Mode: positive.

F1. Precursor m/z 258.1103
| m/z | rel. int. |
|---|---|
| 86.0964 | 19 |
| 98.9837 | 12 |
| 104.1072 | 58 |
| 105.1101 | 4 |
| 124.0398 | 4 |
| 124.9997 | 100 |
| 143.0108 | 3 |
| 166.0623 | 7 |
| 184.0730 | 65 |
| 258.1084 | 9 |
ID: The ion is C8H21NO6P+. Class: Glycerophospholipids. RT = 0.3 min.
Peak assignments: 86.0964 C5H12N+; 98.9837 H4O4P+; 104.1072 C5H14NO+; 124.9997 C2H6O4P+; 166.0623 C5H13NO3P+; 184.0730 C5H15NO4P+; 258.1084 C8H21NO6P+ (precursor)

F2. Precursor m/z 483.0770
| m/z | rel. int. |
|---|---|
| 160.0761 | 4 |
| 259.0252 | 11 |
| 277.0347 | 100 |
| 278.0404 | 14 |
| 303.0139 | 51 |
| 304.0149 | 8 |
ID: Likely formula C20H18O14 ([M+H]+, ion C20H19O14+). Class: Tannins. RT = 0.4 min.
Peak assignments: 259.0252 C13H7O6+; 277.0347 C13H9O7+

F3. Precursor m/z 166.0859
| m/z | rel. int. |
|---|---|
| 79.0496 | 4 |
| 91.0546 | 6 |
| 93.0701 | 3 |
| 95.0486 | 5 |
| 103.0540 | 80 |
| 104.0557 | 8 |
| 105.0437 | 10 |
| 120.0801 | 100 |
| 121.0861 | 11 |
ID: C9H11NO2, seen as [M+H]+; assigned to Phenylalanine, NC(Cc1ccccc1)C(=O)O. Class: Carboxylic acids and derivatives. RT = 0.5 min.
Ranked candidates for C9H11NO2 [M+H]+: Phenylalanine, NC(Cc1ccccc1)C(=O)O 94%; not listed 6%
Peak assignments: 91.0546 C7H7+ benzyl/tropylium; 95.0486 C6H7O+; 103.0540 C8H7+; 120.0801 C8H10N+ phenylalanine immonium

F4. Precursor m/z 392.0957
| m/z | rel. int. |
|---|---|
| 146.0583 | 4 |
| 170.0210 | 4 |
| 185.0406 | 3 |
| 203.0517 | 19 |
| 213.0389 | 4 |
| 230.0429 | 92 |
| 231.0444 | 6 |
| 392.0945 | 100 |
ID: Likely formula C16H19NO9 ([M+Na]+, ion C16H19NNaO9+). RT = 0.5 min.
Ranked candidates for C16H19NO9 [M+Na]+: O=C(O)CC1(OC2OC(CO)C(O)C(O)C2O)C(=O)Nc2ccccc21 16%; not listed 84%

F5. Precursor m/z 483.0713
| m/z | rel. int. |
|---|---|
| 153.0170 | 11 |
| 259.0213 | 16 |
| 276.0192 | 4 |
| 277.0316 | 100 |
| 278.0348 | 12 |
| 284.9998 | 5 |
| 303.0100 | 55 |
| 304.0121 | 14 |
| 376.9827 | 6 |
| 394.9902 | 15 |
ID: Likely formula C20H18O14 ([M+H]+, ion C20H19O14+). Class: Tannins. RT = 1.2 min.
Peak assignments: 153.0170 C7H5O4+; 259.0213 C13H7O6+; 277.0316 C13H9O7+

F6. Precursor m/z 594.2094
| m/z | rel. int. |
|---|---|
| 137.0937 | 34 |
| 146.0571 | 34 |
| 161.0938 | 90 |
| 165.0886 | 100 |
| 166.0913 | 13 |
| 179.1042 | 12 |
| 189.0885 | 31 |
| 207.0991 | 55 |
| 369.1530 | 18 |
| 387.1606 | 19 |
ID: The ion is C28H36NO13+. RT = 4.1 min.
Peak assignments: 137.0937 C9H13O+; 161.0938 C11H13O+; 165.0886 C10H13O2+; 179.1042 C11H15O2+; 189.0885 C12H13O2+; 207.0991 C12H15O3+; 369.1530 C18H25O8+

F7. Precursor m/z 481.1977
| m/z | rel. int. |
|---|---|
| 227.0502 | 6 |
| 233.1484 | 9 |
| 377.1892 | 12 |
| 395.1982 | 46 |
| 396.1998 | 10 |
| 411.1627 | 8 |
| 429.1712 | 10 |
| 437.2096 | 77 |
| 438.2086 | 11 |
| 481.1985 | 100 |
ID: Likely formula C22H34O10 ([M+Na]+, ion C22H34NaO10+). RT = 4.3 min.
Peak assignments: 233.1484 C13H22NaO2+; 377.1892 C19H30NaO6+; 395.1982 C19H32NaO7+; 437.2096 C21H34NaO8+; 481.1985 C22H34NaO10+ (precursor)

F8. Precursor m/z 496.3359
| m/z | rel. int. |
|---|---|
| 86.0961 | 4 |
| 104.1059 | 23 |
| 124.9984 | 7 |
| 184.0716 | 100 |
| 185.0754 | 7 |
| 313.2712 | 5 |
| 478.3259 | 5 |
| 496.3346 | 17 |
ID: The ion is C24H51NO7P+. Class: Glycerophospholipids. RT = 7.0 min.
Peak assignments: 104.1059 C5H14NO+; 124.9984 C2H6O4P+; 184.0716 C5H15NO4P+; 313.2712 C19H37O3+; 478.3259 C24H49NO6P+; 496.3346 C24H51NO7P+ (precursor)

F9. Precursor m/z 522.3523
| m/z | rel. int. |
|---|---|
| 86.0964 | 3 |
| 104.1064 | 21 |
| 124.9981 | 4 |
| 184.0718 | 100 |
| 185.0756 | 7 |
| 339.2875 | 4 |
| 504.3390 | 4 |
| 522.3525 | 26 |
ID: The ion is C26H53NO7P+. Class: Glycerophospholipids. RT = 7.2 min.
Peak assignments: 104.1064 C5H14NO+; 184.0718 C5H15NO4P+; 339.2875 C21H39O3+; 504.3390 C26H51NO6P+; 522.3525 C26H53NO7P+ (precursor)

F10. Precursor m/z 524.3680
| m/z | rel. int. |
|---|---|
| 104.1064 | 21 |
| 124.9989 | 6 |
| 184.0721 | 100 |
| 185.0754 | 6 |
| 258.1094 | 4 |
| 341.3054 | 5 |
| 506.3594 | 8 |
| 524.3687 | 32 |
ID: The ion is C26H55NO7P+. Class: Glycerophospholipids. RT = 7.6 min.
Peak assignments: 104.1064 C5H14NO+; 124.9989 C2H6O4P+; 184.0721 C5H15NO4P+; 341.3054 C21H41O3+; 506.3594 C26H53NO6P+; 524.3687 C26H55NO7P+ (precursor)

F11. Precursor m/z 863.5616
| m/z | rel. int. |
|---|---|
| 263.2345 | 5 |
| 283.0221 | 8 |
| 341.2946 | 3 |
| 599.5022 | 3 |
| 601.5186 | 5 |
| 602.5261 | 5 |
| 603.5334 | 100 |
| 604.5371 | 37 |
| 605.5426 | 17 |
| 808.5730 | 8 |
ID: Likely formula C45H83O13P ([M+H]+, ion C45H84O13P+). Class: Glycerophospholipids. RT = 8.7 min.
Peak assignments: 263.2345 C18H31O+; 601.5186 C39H69O4+; 603.5334 C39H71O4+

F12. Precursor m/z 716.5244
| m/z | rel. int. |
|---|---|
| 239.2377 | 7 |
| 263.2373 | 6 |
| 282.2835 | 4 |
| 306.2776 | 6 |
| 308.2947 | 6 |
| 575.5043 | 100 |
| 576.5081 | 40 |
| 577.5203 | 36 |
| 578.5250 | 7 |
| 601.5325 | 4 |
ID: Likely formula C39H74NO8P ([M+H]+, ion C39H75NO8P+). Class: Glycerophospholipids. RT = 9.2 min.
Peak assignments: 239.2377 C16H31O+; 263.2373 C18H31O+; 306.2776 C20H36NO+; 308.2947 C20H38NO+; 575.5043 C37H67O4+; 577.5203 C37H69O4+

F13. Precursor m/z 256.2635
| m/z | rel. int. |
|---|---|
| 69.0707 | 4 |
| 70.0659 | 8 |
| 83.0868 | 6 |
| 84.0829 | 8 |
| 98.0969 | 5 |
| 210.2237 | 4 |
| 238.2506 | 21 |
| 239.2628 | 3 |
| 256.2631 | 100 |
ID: Likely formula C16H33NO ([M+H]+, ion C16H34NO+). RT = 9.2 min.
Peak assignments: 69.0707 C5H9+; 70.0659 C4H8N+; 83.0868 C6H11+; 98.0969 C6H12N+; 238.2506 C16H32N+; 256.2631 C16H34NO+ (precursor)

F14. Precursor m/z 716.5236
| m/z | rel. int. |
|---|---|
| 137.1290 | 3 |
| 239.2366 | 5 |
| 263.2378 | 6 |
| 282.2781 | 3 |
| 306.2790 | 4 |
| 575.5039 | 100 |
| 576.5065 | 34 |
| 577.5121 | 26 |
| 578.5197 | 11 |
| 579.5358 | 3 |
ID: Likely formula C39H74NO8P ([M+H]+, ion C39H75NO8P+). Class: Glycerophospholipids. RT = 9.2 min.
Peak assignments: 239.2366 C16H31O+; 263.2378 C18H31O+; 575.5039 C37H67O4+

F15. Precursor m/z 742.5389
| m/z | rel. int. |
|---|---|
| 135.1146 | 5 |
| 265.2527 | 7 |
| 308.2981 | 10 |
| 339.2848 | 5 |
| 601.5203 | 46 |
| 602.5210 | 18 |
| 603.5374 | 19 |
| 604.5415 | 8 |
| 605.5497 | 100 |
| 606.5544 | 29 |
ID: Likely formula C41H76NO8P ([M+H]+, ion C41H77NO8P+). Class: Glycerophospholipids. RT = 9.4 min.
Peak assignments: 135.1146 C10H15+; 265.2527 C18H33O+; 339.2848 C21H39O3+; 601.5203 C39H69O4+; 603.5374 C39H71O4+; 605.5497 C39H73O4+

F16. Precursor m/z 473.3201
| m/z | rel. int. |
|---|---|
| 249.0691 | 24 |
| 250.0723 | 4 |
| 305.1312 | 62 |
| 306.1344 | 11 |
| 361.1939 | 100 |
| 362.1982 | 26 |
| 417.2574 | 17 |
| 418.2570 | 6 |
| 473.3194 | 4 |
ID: Likely formula C29H45O3P ([M+H]+, ion C29H46O3P+). Class: Benzene and substituted derivatives. RT = 9.8 min.
Ranked candidates for C29H45O3P [M+H]+: CC(C)(C)c1ccc(OP(C)(=O)Oc2ccc(C(C)(C)C)cc2C(C)(C)C)c(C(C)(C)C)c1 25%; bis(2,4-ditert-butylphenyl) methyl phosphite, COP(Oc1ccc(C(C)(C)C)cc1C(C)(C)C)Oc1ccc(C(C)(C)C)cc1C(C)(C)C 14%; Cc1cc(C(C)(C)C)c(OP(O)Oc2ccc(C(C)(C)C)cc2C(C)(C)C)c(C(C)(C)C)c1 11%; not listed 50%
Peak assignments: 305.1312 C17H22O3P+; 361.1939 C21H30O3P+; 417.2574 C25H38O3P+; 473.3194 C29H46O3P+ (precursor)

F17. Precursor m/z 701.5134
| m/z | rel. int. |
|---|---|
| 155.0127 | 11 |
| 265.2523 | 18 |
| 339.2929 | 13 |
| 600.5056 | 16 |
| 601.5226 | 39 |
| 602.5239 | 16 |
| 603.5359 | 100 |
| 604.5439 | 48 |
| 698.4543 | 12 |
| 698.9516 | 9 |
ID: Likely formula C39H73O8P ([M+H]+, ion C39H74O8P+). Class: Glycerophospholipids. RT = 10.2 min.
Peak assignments: 265.2523 C18H33O+; 603.5359 C39H71O4+

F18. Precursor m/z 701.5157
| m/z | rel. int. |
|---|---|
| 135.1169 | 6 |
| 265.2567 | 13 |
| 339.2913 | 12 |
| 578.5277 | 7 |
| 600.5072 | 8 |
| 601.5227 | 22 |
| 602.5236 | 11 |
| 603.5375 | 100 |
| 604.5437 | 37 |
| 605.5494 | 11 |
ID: Likely formula C39H73O8P ([M+H]+, ion C39H74O8P+). Class: Glycerophospholipids. RT = 10.7 min.
Peak assignments: 135.1169 C10H15+; 339.2913 C21H39O3+; 603.5375 C39H71O4+

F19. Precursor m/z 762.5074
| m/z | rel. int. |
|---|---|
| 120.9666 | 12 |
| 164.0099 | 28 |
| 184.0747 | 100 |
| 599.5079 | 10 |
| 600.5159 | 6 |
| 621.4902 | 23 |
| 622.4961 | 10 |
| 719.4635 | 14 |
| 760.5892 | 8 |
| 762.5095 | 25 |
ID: The ion is C41H74NNaO8P+. Class: Glycerophospholipids. RT = 10.8 min.
Peak assignments: 120.9666 C2H2O4P+; 719.4635 C39H69NaO8P+; 762.5095 C41H74NNaO8P+ (precursor)

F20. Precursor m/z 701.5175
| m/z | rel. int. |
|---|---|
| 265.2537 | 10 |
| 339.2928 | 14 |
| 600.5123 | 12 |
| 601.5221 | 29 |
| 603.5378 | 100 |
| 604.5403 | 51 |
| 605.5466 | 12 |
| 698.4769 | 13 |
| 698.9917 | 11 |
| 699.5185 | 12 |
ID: Likely formula C39H73O8P ([M+H]+, ion C39H74O8P+). RT = 10.8 min.
Peak assignments: 265.2537 C18H33O+; 603.5378 C39H71O4+

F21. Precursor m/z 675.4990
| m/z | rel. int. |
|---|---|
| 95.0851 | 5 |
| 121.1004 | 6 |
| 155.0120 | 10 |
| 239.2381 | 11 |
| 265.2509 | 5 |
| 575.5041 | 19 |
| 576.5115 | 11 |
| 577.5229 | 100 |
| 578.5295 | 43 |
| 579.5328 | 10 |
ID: Likely formula C37H71O8P ([M+H]+, ion C37H72O8P+). Class: Glycerophospholipids. RT = 10.8 min.
Peak assignments: 95.0851 C7H11+; 121.1004 C9H13+; 239.2381 C16H31O+; 265.2509 C18H33O+; 575.5041 C37H67O4+; 577.5229 C37H69O4+

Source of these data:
Source given for the study: food metagenome
MS platform: maXis
Preparation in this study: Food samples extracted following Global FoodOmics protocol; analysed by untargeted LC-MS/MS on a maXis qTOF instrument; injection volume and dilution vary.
Material: walnut
Project: GFOP - subsets - Qemistree
Keywords: food, global foodomics
Repository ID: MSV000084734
